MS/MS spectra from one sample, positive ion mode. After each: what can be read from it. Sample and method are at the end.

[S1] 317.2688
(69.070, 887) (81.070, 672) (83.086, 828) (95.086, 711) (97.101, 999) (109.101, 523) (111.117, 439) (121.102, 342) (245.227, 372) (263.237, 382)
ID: Likely formula C18H36O4 ([M+H]+, ion C18H37O4+). Class: Fatty Acyls. (p = 0.97). RT 4.4 min.
Assigned peaks: 263.237 C18H31O+ (loss of 3 H2O) | 245.227 C18H29+ (loss of H8O4) | 121.102 C9H13+ | 111.117 C8H15+ | 109.101 C8H13+ | 97.101 C7H13+ | 95.086 C7H11+ | 83.086 C6H11+ | 81.070 C6H9+ | 69.070 C5H9+

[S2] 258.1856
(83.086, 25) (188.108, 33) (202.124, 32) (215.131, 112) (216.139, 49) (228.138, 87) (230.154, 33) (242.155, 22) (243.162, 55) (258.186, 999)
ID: Composition C17H24NO+; not identified further. (p = 0.99). RT 5.4 min.
Assigned peaks: 258.186 C17H24NO+ (precursor) | 243.162 C16H21NO+• | 242.155 C16H20NO+ (loss of CH4) | 230.154 C15H20NO+ (loss of C2H4) | 228.138 C15H18NO+ (loss of C2H6) | 216.139 C14H18NO+ (loss of C3H6) | 215.131 C14H17NO+• | 202.124 C13H16NO+ (loss of C4H8) | 188.108 C12H14NO+ (loss of C5H10) | 83.086 C6H11+

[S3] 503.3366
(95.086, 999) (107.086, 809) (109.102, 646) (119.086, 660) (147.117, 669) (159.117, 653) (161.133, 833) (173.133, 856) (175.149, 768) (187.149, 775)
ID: Likely formula C30H46O6 ([M+H]+, ion C30H47O6+). (p = 0.84). RT 4.4 min.
Assigned peaks: 187.149 C14H19+ | 175.149 C13H19+ | 173.133 C13H17+ | 161.133 C12H17+ | 159.117 C12H15+ | 147.117 C11H15+ | 119.086 C9H11+ | 109.102 C8H13+ | 107.086 C8H11+ | 95.086 C7H11+

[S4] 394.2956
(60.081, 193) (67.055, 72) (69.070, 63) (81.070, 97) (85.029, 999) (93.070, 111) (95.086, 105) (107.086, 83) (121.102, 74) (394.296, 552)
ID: Composition C23H40NO4+; not identified further. Class: Fatty Acyls. (p = 1.00). RT 4.9 min.
Assigned peaks: 394.296 C23H40NO4+ (precursor) | 121.102 C9H13+ | 107.086 C8H11+ | 95.086 C7H11+ | 93.070 C7H9+ | 85.029 C4H5O2+ | 81.070 C6H9+ | 69.070 C5H9+ | 67.055 C5H7+ | 60.081 C3H10N+

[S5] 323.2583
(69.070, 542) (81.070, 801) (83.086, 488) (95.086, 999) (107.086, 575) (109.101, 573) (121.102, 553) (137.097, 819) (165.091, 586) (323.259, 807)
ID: Composition C20H35O3+; not identified further. (p = 1.00). RT 4.7 min.
Assigned peaks: 323.259 C20H35O3+ (precursor) | 165.091 C10H13O2+ | 137.097 C9H13O+ | 121.102 C9H13+ | 109.101 C8H13+ | 107.086 C8H11+ | 95.086 C7H11+ | 83.086 C6H11+ | 81.070 C6H9+ | 69.070 C5H9+

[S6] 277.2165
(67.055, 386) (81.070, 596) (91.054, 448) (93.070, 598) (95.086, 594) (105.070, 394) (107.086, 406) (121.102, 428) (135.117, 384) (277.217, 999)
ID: Lipid FA 18:4 (C18H28O2, [M+H]+), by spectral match. Belongs to fatty acid. RT 4.8 min.
Assigned peaks: 277.217 C18H29O2+ (precursor) | 135.117 C10H15+ | 121.102 C9H13+ | 107.086 C8H11+ | 105.070 C8H9+ | 95.086 C7H11+ | 93.070 C7H9+ | 91.054 C7H7+ | 81.070 C6H9+ | 67.055 C5H7+

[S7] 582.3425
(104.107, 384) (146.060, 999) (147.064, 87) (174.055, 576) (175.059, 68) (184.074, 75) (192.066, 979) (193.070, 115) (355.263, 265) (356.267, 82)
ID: Likely formula C34H47NO7 ([M+H]+, ion C34H48NO7+). (p = 0.91). RT 5.0 min.
Structure candidates for C34H47NO7 [M+H]+, most likely first: CC(CCC(=O)O)C1CCC2C3C(O)CC4CC(OC(=O)CC5C(=O)Nc6ccccc65)CCC4(C)C3CC(O)C12C (in silico) 19% | not listed 81%
Assigned peaks: 355.263 C24H35O2+ | 192.066 C10H10NO3+ | 174.055 C10H8NO2+ | 146.060 C9H8NO+ | 104.107 C5H14NO+

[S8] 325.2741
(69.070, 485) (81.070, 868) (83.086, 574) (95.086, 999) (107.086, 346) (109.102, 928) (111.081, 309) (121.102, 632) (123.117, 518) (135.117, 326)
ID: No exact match. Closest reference: FA 16:1 ([M+H-H2O]+ 237.2213), shifted by +88.0524 (+C4H8O2). 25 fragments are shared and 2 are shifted. Ion formula C20H37O3+. The link is tentative. RT 4.6 min.
Assigned peaks: 135.117 C10H15+ | 123.117 C9H15+ | 121.102 C9H13+ | 111.081 C7H11O+ | 109.102 C8H13+ | 107.086 C8H11+ | 95.086 C7H11+ | 83.086 C6H11+ | 81.070 C6H9+ | 69.070 C5H9+

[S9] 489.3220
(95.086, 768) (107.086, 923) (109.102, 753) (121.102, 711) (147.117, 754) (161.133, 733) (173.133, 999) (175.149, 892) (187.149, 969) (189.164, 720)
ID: Likely formula C29H44O6 ([M+H]+, ion C29H45O6+). (p = 0.80). RT 4.4 min.
Structure candidates for C29H44O6 [M+H]+, most likely first: CC1(C)CCC2(C(=O)O)CCC3=C(CCC4C3(C)CCC3C4(C)CC(O)C(O)C3(C)C(=O)O)C2C1 16% | not listed 84%
Assigned peaks: 189.164 C14H21+ | 187.149 C14H19+ | 175.149 C13H19+ | 173.133 C13H17+ | 161.133 C12H17+ | 147.117 C11H15+ | 121.102 C9H13+ | 109.102 C8H13+ | 107.086 C8H11+ | 95.086 C7H11+

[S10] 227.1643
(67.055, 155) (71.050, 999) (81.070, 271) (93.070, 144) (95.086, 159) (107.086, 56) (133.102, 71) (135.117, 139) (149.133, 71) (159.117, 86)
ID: Composition C13H23O3+; not identified further. (p = 1.00). RT 4.3 min.
Assigned peaks: 159.117 C12H15+ (loss of CH8O3) | 149.133 C11H17+ (loss of C2H6O3) | 135.117 C10H15+ (loss of C3H8O3) | 133.102 C10H13+ (loss of C3H10O3) | 107.086 C8H11+ | 95.086 C7H11+ | 93.070 C7H9+ | 81.070 C6H9+ | 71.050 C4H7O+ | 67.055 C5H7+

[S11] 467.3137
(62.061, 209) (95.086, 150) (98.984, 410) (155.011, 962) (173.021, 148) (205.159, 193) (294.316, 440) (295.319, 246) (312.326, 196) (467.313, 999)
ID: Likely formula C28H44O4 ([M+Na]+, ion C28H44NaO4+). Class: Prenol lipids. This ion alone may not settle the call. (p = 0.92). RT 5.4 min.
Assigned peaks: 467.313 C28H44NaO4+ (precursor) | 205.159 C14H21O+ | 173.021 C8H6NaO3+ | 95.086 C7H11+

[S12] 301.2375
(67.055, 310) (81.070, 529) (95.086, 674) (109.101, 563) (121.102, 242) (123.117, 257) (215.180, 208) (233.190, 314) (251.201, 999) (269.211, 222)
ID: Likely formula C17H32O4 ([M+H]+, ion C17H33O4+). Class: Fatty Acyls. (p = 0.98). RT 4.8 min.
Structure candidates for C17H32O4 [M+H]+, most likely first: methyl 16-hydroxy-9-oxohexadecanoate, COC(=O)CCCCCCCC(=O)CCCCCCCO 49% | methyl 16-hydroxy-8-oxohexadecanoate, COC(=O)CCCCCCC(=O)CCCCCCCCO 5% | not listed 46%
Assigned peaks: 269.211 C16H29O3+ (loss of CH4O) | 251.201 C16H27O2+ (loss of CH6O2) | 233.190 C16H25O+ (loss of CH8O3) | 215.180 C16H23+ (loss of CH10O4) | 123.117 C9H15+ | 121.102 C9H13+ | 109.101 C8H13+ | 95.086 C7H11+ | 81.070 C6H9+ | 67.055 C5H7+

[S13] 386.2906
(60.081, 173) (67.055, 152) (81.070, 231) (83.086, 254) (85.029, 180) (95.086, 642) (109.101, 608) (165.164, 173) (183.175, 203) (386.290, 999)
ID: Composition C21H40NO5+; not identified further. (p = 1.00). RT 4.5 min.
Assigned peaks: 386.290 C21H40NO5+ (precursor) | 183.175 C12H23O+ | 165.164 C12H21+ | 109.101 C8H13+ | 95.086 C7H11+ | 85.029 C4H5O2+ | 83.086 C6H11+ | 81.070 C6H9+ | 67.055 C5H7+ | 60.081 C3H10N+

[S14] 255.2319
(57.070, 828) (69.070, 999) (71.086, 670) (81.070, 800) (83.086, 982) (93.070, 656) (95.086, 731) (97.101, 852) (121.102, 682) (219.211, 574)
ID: [M+H]+ of FA 16:1, C16H30O2; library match, given at the level the spectrum supports. Compound class: fatty acid. RT 5.1 min.
Assigned peaks: 219.211 C16H27+ (loss of 2 H2O) | 121.102 C9H13+ | 97.101 C7H13+ | 95.086 C7H11+ | 93.070 C7H9+ | 83.086 C6H11+ | 81.070 C6H9+ | 71.086 C5H11+ | 69.070 C5H9+ | 57.070 C4H9+

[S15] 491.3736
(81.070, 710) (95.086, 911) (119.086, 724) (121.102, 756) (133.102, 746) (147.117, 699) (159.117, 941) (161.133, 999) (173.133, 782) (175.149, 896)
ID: Composition C30H51O5+; not identified further. Class: Prenol lipids. (p = 1.00). RT 4.3 min.
Assigned peaks: 175.149 C13H19+ | 173.133 C13H17+ | 161.133 C12H17+ | 159.117 C12H15+ | 147.117 C11H15+ | 133.102 C10H13+ | 121.102 C9H13+ | 119.086 C9H11+ | 95.086 C7H11+ | 81.070 C6H9+

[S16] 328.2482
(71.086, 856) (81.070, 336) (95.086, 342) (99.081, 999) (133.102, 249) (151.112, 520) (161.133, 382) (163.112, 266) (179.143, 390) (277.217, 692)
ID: Composition C18H34NO4+; not identified further. (p = 0.92). RT 4.6 min.
Assigned peaks: 179.143 C12H19O+ | 163.112 C11H15O+ | 161.133 C12H17+ | 151.112 C10H15O+ | 133.102 C10H13+ | 99.081 C6H11O+ | 95.086 C7H11+ | 81.070 C6H9+ | 71.086 C5H11+

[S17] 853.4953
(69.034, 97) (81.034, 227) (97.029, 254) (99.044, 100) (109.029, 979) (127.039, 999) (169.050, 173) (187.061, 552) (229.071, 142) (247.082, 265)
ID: Composition C45H73O15+; not identified further. (p = 0.97). RT 4.7 min.
Assigned peaks: 247.082 C10H15O7+ | 229.071 C10H13O6+ | 187.061 C8H11O5+ | 169.050 C8H9O4+ | 127.039 C6H7O3+ | 109.029 C6H5O2+ | 99.044 C5H7O2+ | 97.029 C5H5O2+ | 81.034 C5H5O+ | 69.034 C4H5O+

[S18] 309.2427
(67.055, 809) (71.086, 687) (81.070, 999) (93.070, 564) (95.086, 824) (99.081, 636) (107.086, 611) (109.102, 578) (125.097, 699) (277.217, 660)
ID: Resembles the [M+H]+ spectrum of FA 18:2;O (m/z 297.2424); the precursor differs by +C. 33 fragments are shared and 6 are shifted. Likely C19H32O3, observed as [M+H]+. The formula is firmer than the structure. RT 5.2 min.
Assigned peaks: 125.097 C8H13O+ | 109.102 C8H13+ | 107.086 C8H11+ | 99.081 C6H11O+ | 95.086 C7H11+ | 93.070 C7H9+ | 81.070 C6H9+ | 71.086 C5H11+ | 67.055 C5H7+

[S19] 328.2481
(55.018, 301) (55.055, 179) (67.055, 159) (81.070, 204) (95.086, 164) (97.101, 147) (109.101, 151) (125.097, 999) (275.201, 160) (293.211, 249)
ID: Composition C18H34NO4+; not identified further. Class: Fatty Acyls. (p = 1.00). RT 5.0 min.
Assigned peaks: 293.211 C18H29O3+ (loss of H2O + NH3) | 275.201 C18H27O2+ (loss of 2 H2O + NH3) | 125.097 C8H13O+ | 109.101 C8H13+ | 97.101 C7H13+ | 95.086 C7H11+ | 81.070 C6H9+ | 67.055 C5H7+ | 55.055 C4H7+ | 55.018 C3H3O+

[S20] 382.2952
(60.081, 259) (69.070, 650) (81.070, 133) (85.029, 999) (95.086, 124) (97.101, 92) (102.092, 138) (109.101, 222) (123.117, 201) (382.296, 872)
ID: Composition C22H40NO4+; not identified further. (p = 1.00). RT 4.7 min.
Assigned peaks: 382.296 C22H40NO4+ (precursor) | 123.117 C9H15+ | 109.101 C8H13+ | 102.092 C5H12NO+ | 97.101 C7H13+ | 95.086 C7H11+ | 85.029 C4H5O2+ | 81.070 C6H9+ | 69.070 C5H9+ | 60.081 C3H10N+

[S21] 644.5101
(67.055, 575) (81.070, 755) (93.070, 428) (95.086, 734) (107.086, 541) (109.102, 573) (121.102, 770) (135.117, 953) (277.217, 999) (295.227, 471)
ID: Likely formula C36H66O8 ([M+NH4]+, ion C36H70NO8+). Class: Fatty Acyls. (p = 0.94). RT 5.3 min.
Assigned peaks: 295.227 C18H31O3+ | 277.217 C18H29O2+ | 135.117 C10H15+ | 121.102 C9H13+ | 109.102 C8H13+ | 107.086 C8H11+ | 95.086 C7H11+ | 93.070 C7H9+ | 81.070 C6H9+ | 67.055 C5H7+

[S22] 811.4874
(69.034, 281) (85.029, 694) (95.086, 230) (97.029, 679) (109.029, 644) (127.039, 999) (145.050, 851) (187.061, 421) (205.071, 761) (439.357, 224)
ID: Likely formula C43H70O14 ([M+H]+, ion C43H71O14+). Class: Prenol lipids. (p = 0.99). RT 4.4 min.
Assigned peaks: 439.357 C30H47O2+ | 205.071 C8H13O6+ | 187.061 C8H11O5+ | 145.050 C6H9O4+ | 127.039 C6H7O3+ | 109.029 C6H5O2+ | 97.029 C5H5O2+ | 95.086 C7H11+ | 85.029 C4H5O2+ | 69.034 C4H5O+

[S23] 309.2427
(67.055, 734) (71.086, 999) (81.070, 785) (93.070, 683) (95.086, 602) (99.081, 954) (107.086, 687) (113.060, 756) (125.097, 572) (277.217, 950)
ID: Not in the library, but it fragments like FA 18:3;O offset by +14.0157 = +CH2. 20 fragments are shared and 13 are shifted. Likely C19H32O3, observed as [M+H]+. Treat the relationship as a lead only. RT 4.4 min.
Assigned peaks: 277.217 C18H29O2+ (loss of CH4O) | 125.097 C8H13O+ | 107.086 C8H11+ | 99.081 C6H11O+ | 95.086 C7H11+ | 93.070 C7H9+ | 81.070 C6H9+ | 71.086 C5H11+ | 67.055 C5H7+

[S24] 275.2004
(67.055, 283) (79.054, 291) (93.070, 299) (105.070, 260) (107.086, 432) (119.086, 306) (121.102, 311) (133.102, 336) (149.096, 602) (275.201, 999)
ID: Composition C18H27O2+; not identified further. (p = 1.00). RT 5.1 min.
Assigned peaks: 275.201 C18H27O2+ (precursor) | 149.096 C10H13O+ | 133.102 C10H13+ | 121.102 C9H13+ | 119.086 C9H11+ | 107.086 C8H11+ | 105.070 C8H9+ | 93.070 C7H9+ | 79.054 C6H7+ | 67.055 C5H7+

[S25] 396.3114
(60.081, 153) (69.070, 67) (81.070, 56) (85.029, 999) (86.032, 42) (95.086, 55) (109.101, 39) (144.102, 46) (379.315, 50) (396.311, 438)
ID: Composition C23H42NO4+; not identified further. Class: Fatty Acyls. (p = 1.00). RT 5.0 min.
Assigned peaks: 396.311 C23H42NO4+ (precursor) | 144.102 C7H14NO2+ | 95.086 C7H11+ | 85.029 C4H5O2+ | 81.070 C6H9+ | 69.070 C5H9+ | 60.081 C3H10N+

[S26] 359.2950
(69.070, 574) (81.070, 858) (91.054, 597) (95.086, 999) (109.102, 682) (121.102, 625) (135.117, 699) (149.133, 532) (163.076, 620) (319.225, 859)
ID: Composition C24H39O2+; not identified further. Class: Steroids and steroid derivatives. (p = 1.00). RT 5.4 min.
Structure candidates for C24H40O3 [M+H-H2O]+, most likely first: Lithocholic acid, CC(CCC(=O)O)C1CCC2C3CCC4CC(O)CCC4(C)C3CCC12C 30% | CC(CCC(=O)O)C1CCC2C3CCC4(O)CCCCC4(C)C3CCC12C 6% | CC(CCC(=O)O)C1CCC2C3CC(O)C4CCCCC4(C)C3CCC12C 3% | CC(CCC1CCC2C3CCC4CC(O)CCC4(C)C3CCC12C)C(=O)O 3% | not listed 58%
Assigned peaks: 163.076 C10H11O2+ | 149.133 C11H17+ | 135.117 C10H15+ | 121.102 C9H13+ | 109.102 C8H13+ | 95.086 C7H11+ | 91.054 C7H7+ | 81.070 C6H9+ | 69.070 C5H9+

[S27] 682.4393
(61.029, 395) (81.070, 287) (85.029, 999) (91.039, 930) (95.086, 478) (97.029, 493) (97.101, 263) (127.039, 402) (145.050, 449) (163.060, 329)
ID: Likely formula C33H60O13 ([M+NH4]+, ion C33H64NO13+). (p = 0.90). RT 5.3 min.
Assigned peaks: 163.060 C6H11O5+ | 145.050 C6H9O4+ | 127.039 C6H7O3+ | 97.101 C7H13+ | 97.029 C5H5O2+ | 95.086 C7H11+ | 91.039 C3H7O3+ | 85.029 C4H5O2+ | 81.070 C6H9+ | 61.029 C2H5O2+

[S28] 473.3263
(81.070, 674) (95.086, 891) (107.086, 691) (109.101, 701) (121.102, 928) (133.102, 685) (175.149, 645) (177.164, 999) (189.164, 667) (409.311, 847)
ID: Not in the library, but it fragments like Platanic acid (CC(=O)C1CCC2(C(=O)O)CCC3(C)C(CCC4C5(C)CCC(O)C(C)(C)C5CCC43C)C12) offset by +13.9793 = +O -H2. (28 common, 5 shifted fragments) Formula C29H44O5, [M+H]+. The formula is firmer than the structure. RT 5.0 min.
Assigned peaks: 409.311 C28H41O2+ (loss of CH2O2 + H2O) | 189.164 C14H21+ | 177.164 C13H21+ | 175.149 C13H19+ | 133.102 C10H13+ | 121.102 C9H13+ | 109.101 C8H13+ | 107.086 C8H11+ | 95.086 C7H11+ | 81.070 C6H9+

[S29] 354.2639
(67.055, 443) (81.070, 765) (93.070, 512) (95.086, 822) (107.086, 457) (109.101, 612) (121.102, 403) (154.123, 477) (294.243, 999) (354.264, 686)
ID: Composition C20H36NO4+; not identified further. (p = 1.00). RT 4.9 min.
Assigned peaks: 354.264 C20H36NO4+ (precursor) | 294.243 C18H32NO2+ (loss of C2H4O2) | 154.123 C9H16NO+ | 121.102 C9H13+ | 109.101 C8H13+ | 107.086 C8H11+ | 95.086 C7H11+ | 93.070 C7H9+ | 81.070 C6H9+ | 67.055 C5H7+

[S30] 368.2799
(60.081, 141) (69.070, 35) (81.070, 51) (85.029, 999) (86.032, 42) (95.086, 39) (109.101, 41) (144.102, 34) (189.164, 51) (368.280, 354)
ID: Composition C21H38NO4+; not identified further. Class: Fatty Acyls. (p = 1.00). RT 4.6 min.
Assigned peaks: 368.280 C21H38NO4+ (precursor) | 189.164 C14H21+ | 109.101 C8H13+ | 85.029 C4H5O2+ | 81.070 C6H9+ | 60.081 C3H10N+

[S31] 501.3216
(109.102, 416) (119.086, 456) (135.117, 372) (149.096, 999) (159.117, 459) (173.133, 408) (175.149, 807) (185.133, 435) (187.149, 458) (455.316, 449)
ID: Likely formula C30H44O6 ([M+H]+, ion C30H45O6+). Class: Prenol lipids. (p = 0.97). RT 4.6 min.
Structure candidates for C30H44O6 [M+H]+, most likely first: Diospyric acid a, C=C1CCC2(C(=O)O)CCC3(C)C(=CCC4C5(C)CCC(O)C(C)(C(=O)O)C5CCC43C)C2C1(C)O 8% | CC1=C(C)C2C3=CCC4C5(C)CC(O)C(O)C(C)(C(=O)O)C5CCC4(C)C3(C)CCC2C(C(=O)O)C1 4% | CC1CC(=O)C2(C)CCC3(C)C(=C(O)C(=O)C4C5(C)CCC(O)C(C)(C(=O)O)C5CCC43C)C2C1C 4% | CC1(C)C=C2C3=CCC4C5(C)CC(O)C(O)C(C)(C(=O)O)C5CCC4(C)C3(C)CCC2(C(=O)O)CC1 3% | not listed 81%
Assigned peaks: 455.316 C29H43O4+ (loss of CH2O2) | 187.149 C14H19+ | 185.133 C14H17+ | 175.149 C13H19+ | 173.133 C13H17+ | 159.117 C12H15+ | 149.096 C10H13O+ | 135.117 C10H15+ | 119.086 C9H11+ | 109.102 C8H13+

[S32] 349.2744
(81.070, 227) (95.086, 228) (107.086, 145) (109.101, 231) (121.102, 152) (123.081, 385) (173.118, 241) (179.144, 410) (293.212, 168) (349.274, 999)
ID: Level 3: related to FA 18:4 ethyl ester, with +C2H4O (+44.0262 Da). 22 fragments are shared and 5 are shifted. Formula C22H36O3, [M+H]+. The scaffold is a hypothesis. RT 4.7 min.
Assigned peaks: 349.274 C22H37O3+ (precursor) | 179.144 C12H19O+ | 123.081 C8H11O+ | 121.102 C9H13+ | 109.101 C8H13+ | 107.086 C8H11+ | 95.086 C7H11+ | 81.070 C6H9+

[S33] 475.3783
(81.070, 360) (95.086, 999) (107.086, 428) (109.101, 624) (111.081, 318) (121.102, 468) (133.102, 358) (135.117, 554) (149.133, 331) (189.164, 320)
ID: Level 3: related to the [M+H]+ ion of Uvaol, CC1CCC2(CO)CCC3(C)C(=CCC4C5(C)CCC(O)C(C)(C)C5CCC43C)C2C1C, with +O2 (+31.9898 Da). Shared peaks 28, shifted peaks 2. So [M+H]+ of C30H50O4. The formula is firmer than the structure. RT 5.1 min.
Assigned peaks: 189.164 C14H21+ | 149.133 C11H17+ | 135.117 C10H15+ | 133.102 C10H13+ | 121.102 C9H13+ | 109.101 C8H13+ | 107.086 C8H11+ | 95.086 C7H11+ | 81.070 C6H9+

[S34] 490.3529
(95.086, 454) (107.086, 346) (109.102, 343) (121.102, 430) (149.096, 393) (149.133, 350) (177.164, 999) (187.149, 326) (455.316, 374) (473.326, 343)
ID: Composition C29H48NO5+; not identified further. (p = 0.92). RT 4.5 min.
Assigned peaks: 473.326 C29H45O5+ (loss of NH3) | 455.316 C29H43O4+ (loss of H2O + NH3) | 187.149 C14H19+ | 177.164 C13H21+ | 149.133 C11H17+ | 149.096 C10H13O+ | 121.102 C9H13+ | 109.102 C8H13+ | 107.086 C8H11+ | 95.086 C7H11+

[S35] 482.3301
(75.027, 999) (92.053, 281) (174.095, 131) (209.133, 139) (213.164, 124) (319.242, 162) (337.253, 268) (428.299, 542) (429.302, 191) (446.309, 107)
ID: Likely formula C27H47NO4S ([M+H]+, ion C27H48NO4S+). Class: Steroids and steroid derivatives. (p = 0.97). RT 4.4 min.
Structure candidates for C27H47NO4S [M+H]+, most likely first: CSCCNC(=O)CCC(C)C1CCC2C3C(O)CC4CC(O)CCC4(C)C3CC(O)C12C 45% | CSCCNC(=O)CCC(C)C1CCC2C3C(O)C(O)C4CC(O)CCC4(C)C3CCC12C 14% | CSCCNC(=O)CCC(C)C1C(O)CC2C3C(O)CC4CC(O)CCC4(C)C3CCC21C (in silico) 3% | not listed 38%
Assigned peaks: 446.309 C27H44NO2S+ (loss of 2 H2O) | 428.299 C27H42NOS+ (loss of 3 H2O) | 337.253 C24H33O+ | 319.242 C24H31+ | 213.164 C16H21+ | 209.133 C16H17+ | 174.095 C8H16NOS+ | 92.053 C3H10NS+ | 75.027 C3H7S+

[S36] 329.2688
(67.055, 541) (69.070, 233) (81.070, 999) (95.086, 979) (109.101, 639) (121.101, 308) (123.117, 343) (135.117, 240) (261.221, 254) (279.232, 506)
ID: Likely formula C19H36O4 ([M+H]+, ion C19H37O4+). (p = 0.86). RT 5.1 min.
Assigned peaks: 279.232 C18H31O2+ (loss of CH6O2) | 261.221 C18H29O+ (loss of CH8O3) | 135.117 C10H15+ | 123.117 C9H15+ | 121.101 C9H13+ | 109.101 C8H13+ | 95.086 C7H11+ | 81.070 C6H9+ | 69.070 C5H9+ | 67.055 C5H7+

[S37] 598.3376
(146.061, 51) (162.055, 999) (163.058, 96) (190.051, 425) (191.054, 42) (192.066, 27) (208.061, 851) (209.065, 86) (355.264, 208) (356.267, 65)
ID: Unassigned. RT 4.8 min.

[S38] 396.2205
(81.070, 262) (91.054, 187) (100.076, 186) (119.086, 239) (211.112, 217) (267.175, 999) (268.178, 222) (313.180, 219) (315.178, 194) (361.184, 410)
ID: Ion formula probably C21H34NO4S+. (p = 0.53). RT 4.2 min.
Assigned peaks: 361.184 C21H29O3S+ (loss of H2O + NH3) | 315.178 C20H27OS+ (loss of CH7NO3) | 313.180 C20H25O3+ (loss of CH9NOS) | 267.175 C19H23O+ | 211.112 C15H15O+ | 119.086 C9H11+ | 91.054 C7H7+ | 81.070 C6H9+

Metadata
Organism: Mus musculus
Acquired on: Q Exactive
Sample metadata: material: feces
Data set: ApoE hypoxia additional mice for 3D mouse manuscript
Tags: bile acids, murine
